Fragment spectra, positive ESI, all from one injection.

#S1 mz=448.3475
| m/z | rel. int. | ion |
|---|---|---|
| 430.3318 | 999 | C27H44NO3+ loss of H2O |
| 431.3354 | 346 |  |
| 128.0709 | 161 | C6H10NO2+ |
| 100.0760 | 64 | C5H10NO+ |
| 273.2223 | 61 | C19H29O+ |
| 161.1325 | 59 | C12H17+ |
| 432.3378 | 53 |  |
| 255.2112 | 44 | C19H27+ |
| 412.3215 | 33 |  |
| 428.3161 | 31 |  |
| 140.1079 | 28 |  |
| 156.1030 | 18 |  |
| 107.0859 | 14 |  |
| 383.2969 | 13 |  |
| 274.2263 | 12 |  |
| 135.1177 | 12 |  |
| 158.1182 | 12 |  |
| 147.1175 | 11 |  |
| 256.2133 | 11 |  |
| 129.0750 | 10 |  |
The ion is C27H46NO4+. Eluted at 244 s.

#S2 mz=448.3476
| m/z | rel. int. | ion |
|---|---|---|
| 430.3322 | 999 | C27H44NO3+ loss of H2O |
| 431.3341 | 313 |  |
| 128.0711 | 122 | C6H10NO2+ |
| 432.3390 | 50 |  |
| 100.0751 | 35 |  |
| 273.2215 | 34 |  |
| 255.2096 | 32 |  |
| 161.1323 | 31 |  |
| 412.3244 | 29 |  |
| 428.3195 | 25 |  |
| 129.0744 | 15 |  |
| 140.1067 | 14 |  |
| 429.3178 | 13 |  |
| 180.1011 | 10 |  |
The ion is C27H46NO4+. Likely class: Steroids and steroid derivatives. Eluted at 246 s.

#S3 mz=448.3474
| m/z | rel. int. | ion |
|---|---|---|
| 430.3317 | 999 | C27H44NO3+ loss of H2O |
| 431.3352 | 328 |  |
| 128.0710 | 315 | C6H10NO2+ |
| 432.3379 | 60 |  |
| 161.1329 | 54 | C12H17+ |
| 273.2213 | 46 | C19H29O+ |
| 255.2115 | 42 | C19H27+ |
| 100.0763 | 41 | C5H10NO+ |
| 156.1025 | 24 |  |
| 129.0744 | 23 |  |
| 140.1067 | 22 |  |
| 147.1169 | 17 |  |
| 412.3198 | 13 |  |
| 274.2245 | 13 |  |
The ion is C27H46NO4+. Likely class: Steroids and steroid derivatives. Eluted at 251 s.

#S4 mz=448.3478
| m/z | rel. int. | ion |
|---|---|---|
| 430.3324 | 999 | C27H44NO3+ loss of H2O |
| 428.3169 | 625 |  |
| 431.3320 | 334 |  |
| 429.3196 | 270 |  |
| 128.0712 | 248 | C6H10NO2+ |
| 273.2208 | 189 | C19H29O+ |
| 432.3390 | 77 |  |
| 161.1350 | 74 |  |
| 271.2062 | 56 | C19H27O+ |
| 255.2111 | 54 | C19H27+ |
| 95.0898 | 53 |  |
| 215.1807 | 52 | C16H23+ |
| 158.1173 | 49 | C8H16NO2+ |
| 182.1167 | 49 | C10H16NO2+ |
| 410.3051 | 48 |  |
| 135.0813 | 46 | C9H11O+ |
| 107.0868 | 45 | C8H11+ |
| 130.0902 | 43 |  |
| 162.1404 | 41 |  |
| 156.0987 | 38 |  |
| 140.1057 | 38 |  |
| 149.0131 | 36 |  |
| 173.0974 | 36 |  |
| 381.2829 | 36 |  |
| 109.1012 | 35 |  |
| 357.8781 | 35 |  |
| 240.1373 | 33 |  |
| 428.2294 | 33 |  |
The ion is C27H46NO4+. Likely class: Steroids and steroid derivatives. Eluted at 254 s.

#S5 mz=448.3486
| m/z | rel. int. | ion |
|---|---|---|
| 430.3325 | 999 | C27H44NO3+ loss of H2O |
| 431.3358 | 320 |  |
| 273.2226 | 271 | C19H29O+ |
| 161.1340 | 179 |  |
| 274.2246 | 141 |  |
| 255.2146 | 129 |  |
| 383.2943 | 112 | C26H39O2+ loss of CH7NO2 |
| 432.3347 | 102 |  |
| 428.3105 | 82 |  |
| 149.1338 | 79 |  |
| 165.0904 | 73 | C10H13O2+ |
| 256.2153 | 66 |  |
| 413.3332 | 44 |  |
| 341.2505 | 44 |  |
| 166.0923 | 43 |  |
| 159.1136 | 41 |  |
| 236.7495 | 41 |  |
| 281.2223 | 41 |  |
| 377.1647 | 41 |  |
| 414.3028 | 40 |  |
| 301.1502 | 38 |  |
| 317.2567 | 38 |  |
| 180.1020 | 37 |  |
| 406.3116 | 37 |  |
| 173.1358 | 36 |  |
| 433.3065 | 35 |  |
| 121.1051 | 34 |  |
| 136.0887 | 34 |  |
The ion is C27H46NO4+. Eluted at 267 s.

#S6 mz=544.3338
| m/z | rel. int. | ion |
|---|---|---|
| 337.2536 | 999 |  |
| 490.2958 | 919 | C31H40NO4+ loss of 3 H2O |
| 236.0928 | 591 | C12H14NO4+ |
| 319.2411 | 406 | C24H31+ |
| 491.2994 | 358 |  |
| 218.0816 | 284 | C12H12NO3+ |
| 510.0956 | 263 |  |
| 227.1434 | 258 | C16H19O+ |
| 213.1639 | 254 | C16H21+ |
| 338.2560 | 250 |  |
| 295.2426 | 244 | C22H31+ |
| 199.1487 | 234 | C15H19+ |
| 185.1325 | 231 | C14H17+ |
| 528.1064 | 228 |  |
| 159.1181 | 222 |  |
| 136.0400 | 208 | C7H6NO2+ |
| 227.1781 | 197 | C17H23+ |
| 147.1177 | 145 | C11H15+ |
| 229.1570 | 135 | C16H21O+ |
| 241.1946 | 135 | C18H25+ |
| 209.1328 | 131 | C16H17+ |
| 211.1486 | 130 | C16H19+ |
| 107.0860 | 127 | C8H11+ |
| 162.1114 | 113 | C7H16NO3+ |
| 175.1497 | 112 |  |
| 154.0504 | 108 | C7H8NO3+ |
| 320.2446 | 105 |  |
| 201.1644 | 103 | C15H21+ |
Likely formula C31H45NO7 ([M+H]+, ion C31H46NO7+). Likely class: Steroids and steroid derivatives. Eluted at 305 s.
Structure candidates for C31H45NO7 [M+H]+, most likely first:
- CC(CCC(=O)Nc1ccc(O)c(C(=O)O)c1)C1CCC2C3C(O)CC4CC(O)CCC4(C)C3CC(O)C12C (in silico) (19%)
- none of these (81%)

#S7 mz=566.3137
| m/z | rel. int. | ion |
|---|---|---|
| 566.3087 | 999 | C31H45NNaO7+ precursor |
| 548.2931 | 158 | C31H43NNaO6+ loss of H2O |
| 549.3029 | 58 |  |
| 564.2926 | 46 |  |
| 479.5092 | 35 |  |
| 161.1318 | 34 | C12H17+ |
| 99.9876 | 30 |  |
Likely formula C31H45NO7 ([M+Na]+, ion C31H45NNaO7+). This ion alone may not settle the call. Eluted at 306 s.

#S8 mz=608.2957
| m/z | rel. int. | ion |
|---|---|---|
| 492.3109 | 999 | C28H46NO4S+ |
| 493.3152 | 356 |  |
| 339.2674 | 317 |  |
| 321.2581 | 170 |  |
| 236.0921 | 152 |  |
| 340.2724 | 91 |  |
| 215.1807 | 87 |  |
| 494.3165 | 72 |  |
| 229.1593 | 57 |  |
| 149.1324 | 51 | C11H17+ |
| 136.0396 | 51 | C7H6NO2+ |
| 147.1171 | 50 | C11H15+ |
| 231.1757 | 50 |  |
| 322.2603 | 50 |  |
| 161.1344 | 45 | C9H21S+ |
| 154.0506 | 44 |  |
| 175.1487 | 43 |  |
| 330.1693 | 41 |  |
| 107.0880 | 40 |  |
| 135.1172 | 40 |  |
| 396.2152 | 39 |  |
| 121.1018 | 39 |  |
| 225.1635 | 38 |  |
| 398.2325 | 38 |  |
| 295.2435 | 38 |  |
| 344.1864 | 37 |  |
| 189.1646 | 35 |  |
| 187.1487 | 35 |  |
Likely formula C31H45NO9S ([M+H]+, ion C31H46NO9S+). Eluted at 327 s.
Structure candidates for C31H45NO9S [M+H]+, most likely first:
- CC(CCC(=O)Nc1ccc(O)c(C(=O)O)c1)C1CCC2C3CCC4CC(OS(=O)(=O)O)CCC4(C)C3CC(O)C12C (in silico) (21%)
- none of these (79%)

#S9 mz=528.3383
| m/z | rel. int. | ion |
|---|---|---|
| 492.3114 | 999 | C31H42NO4+ loss of 2 H2O |
| 339.2689 | 553 | C24H35O+ |
| 493.3151 | 372 |  |
| 236.0923 | 326 | C12H14NO4+ |
| 321.2586 | 256 |  |
| 215.1806 | 241 | C16H23+ |
| 229.1593 | 164 | C16H21O+ |
| 161.1331 | 148 | C12H17+ |
| 135.1176 | 143 | C10H15+ |
| 201.1643 | 141 | C15H21+ |
| 340.2721 | 135 |  |
| 211.1489 | 132 | C16H19+ |
| 149.1329 | 120 | C11H17+ |
| 147.1173 | 119 | C11H15+ |
| 218.0822 | 114 | C12H12NO3+ |
| 121.1014 | 112 | C9H13+ |
| 154.0503 | 105 | C7H8NO3+ |
| 107.0860 | 103 | C8H11+ |
| 177.1281 | 100 | C12H17O+ |
| 133.1016 | 99 | C10H13+ |
| 136.0398 | 94 | C7H6NO2+ |
| 297.2575 | 91 | C22H33+ |
| 159.1171 | 87 | C12H15+ |
| 229.1956 | 86 | C17H25+ |
| 175.1485 | 85 | C13H19+ |
| 243.1758 | 84 | C17H23O+ |
| 203.1440 | 81 | C14H19O+ |
| 295.2434 | 80 | C22H31+ |
Likely formula C31H45NO6 ([M+H]+, ion C31H46NO6+). Eluted at 370 s.
Structure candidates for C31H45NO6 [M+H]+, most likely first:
- CC(CCC(=O)Nc1ccc(O)c(C(=O)O)c1)C1CCC2C3CCC4CC(O)CCC4(C)C3CC(O)C12C (in silico) (18%)
- CC(CCC(=O)Nc1ccc(O)c(C(=O)O)c1)C1CCC2C3C(O)CC4CC(O)CCC4(C)C3CCC12C (6%)
- none of these (76%)

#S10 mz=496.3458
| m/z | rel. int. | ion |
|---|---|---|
| 184.0734 | 999 |  |
| 104.1072 | 539 | C5H14NO+ |
| 124.9992 | 111 | C2H6O4P+ |
| 219.1335 | 76 |  |
| 185.0773 | 55 |  |
| 256.0680 | 54 |  |
| 88.0414 | 43 |  |
| 134.9980 | 43 |  |
| 93.0724 | 42 |  |
| 206.9237 | 42 |  |
| 429.1453 | 38 |  |
| 494.4148 | 37 |  |
The ion is C24H51NO7P+. Eluted at 388 s.

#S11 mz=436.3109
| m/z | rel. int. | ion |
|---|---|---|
| 136.0395 | 999 | C7H6NO2+ |
| 418.2954 | 759 | C25H40NO4+ loss of H2O |
| 154.0503 | 308 | C7H8NO3+ |
| 419.2979 | 252 |  |
| 152.0347 | 251 | C7H6NO3+ |
| 400.2851 | 235 | C25H38NO3+ loss of 2 H2O |
| 246.1138 | 161 |  |
| 83.0853 | 141 | C6H11+ |
| 109.1010 | 139 | C8H13+ |
| 232.0973 | 119 | C13H14NO3+ |
| 292.1554 | 119 | C16H22NO4+ |
| 250.1066 | 112 | C13H16NO4+ |
| 204.0664 | 110 | C11H10NO3+ |
| 180.0293 | 110 | C8H6NO4+ |
| 274.1446 | 105 |  |
| 401.2893 | 99 |  |
| 121.1017 | 93 | C9H13+ |
| 236.0922 | 89 | C12H14NO4+ |
| 260.1293 | 87 |  |
| 264.1222 | 85 | C14H18NO4+ |
| 278.1399 | 83 | C15H20NO4+ |
| 306.1715 | 80 | C17H24NO4+ |
| 95.0861 | 78 | C7H11+ |
| 137.0435 | 77 |  |
| 218.0825 | 77 | C12H12NO3+ |
| 320.1873 | 76 | C18H26NO4+ |
| 149.1314 | 76 | C11H17+ |
| 302.1747 | 74 |  |
Likely formula C25H41NO5 ([M+H]+, ion C25H42NO5+). Eluted at 429 s.
Structure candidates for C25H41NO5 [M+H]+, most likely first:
- CCCCCCC(O)CCCCCCCCCCC(=O)Nc1ccc(O)c(C(=O)O)c1 (in silico) (7%)
- CCCCCCCCCCCCC(O)CCCCC(=O)Nc1ccc(O)c(C(=O)O)c1 (in silico) (3%)
- none of these (90%)

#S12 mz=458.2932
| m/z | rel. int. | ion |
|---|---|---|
| 165.0910 | 999 | C10H13O2+ |
| 339.2225 | 253 |  |
| 357.2356 | 225 | C21H34NaO3+ |
| 440.2784 | 175 | C25H39NNaO4+ loss of H2O |
| 375.2344 | 96 |  |
| 93.0691 | 89 | C7H9+ |
| 405.2653 | 87 | C24H37O5+ loss of CH4NNa |
| 166.0996 | 82 |  |
| 197.0779 | 81 |  |
| 163.1148 | 77 |  |
| 321.2115 | 72 |  |
| 415.2574 | 64 |  |
| 415.7511 | 62 |  |
Likely formula C25H41NO5 ([M+Na]+, ion C25H41NNaO5+). This ion alone may not settle the call. Eluted at 429 s.

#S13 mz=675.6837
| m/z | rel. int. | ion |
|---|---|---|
| 338.3419 | 999 | C22H44NO+ |
| 321.3154 | 274 | C22H41O+ |
| 339.3459 | 250 |  |
| 303.3038 | 145 | C22H39+ |
| 111.1171 | 65 | C8H15+ |
| 322.3189 | 61 |  |
| 83.0859 | 58 | C6H11+ |
| 128.1072 | 56 | C7H14NO+ |
| 121.1014 | 54 | C9H13+ |
| 95.0854 | 54 | C7H11+ |
| 97.1020 | 52 | C7H13+ |
| 135.1170 | 48 | C10H15+ |
| 125.1322 | 39 |  |
| 114.0926 | 38 |  |
| 304.3118 | 34 |  |
| 240.2342 | 34 |  |
| 109.1015 | 33 |  |
| 156.1384 | 32 |  |
| 142.1232 | 32 |  |
| 149.1318 | 31 |  |
| 212.1994 | 31 |  |
| 139.1129 | 29 |  |
| 226.2163 | 29 |  |
| 163.1477 | 28 |  |
| 123.1184 | 28 |  |
| 282.2782 | 27 |  |
| 340.3492 | 26 |  |
| 198.1863 | 26 |  |
The ion is C44H87N2O2+. Likely class: Fatty Acyls. Eluted at 553 s.

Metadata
Species: Homo sapiens
Instrument: maXis
Preparation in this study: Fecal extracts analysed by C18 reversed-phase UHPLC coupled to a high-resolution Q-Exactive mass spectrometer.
Material: feces
Clinical group: inflammatory bowel disease
Dataset: IBD Severity Part 2 Human Samples
Accession: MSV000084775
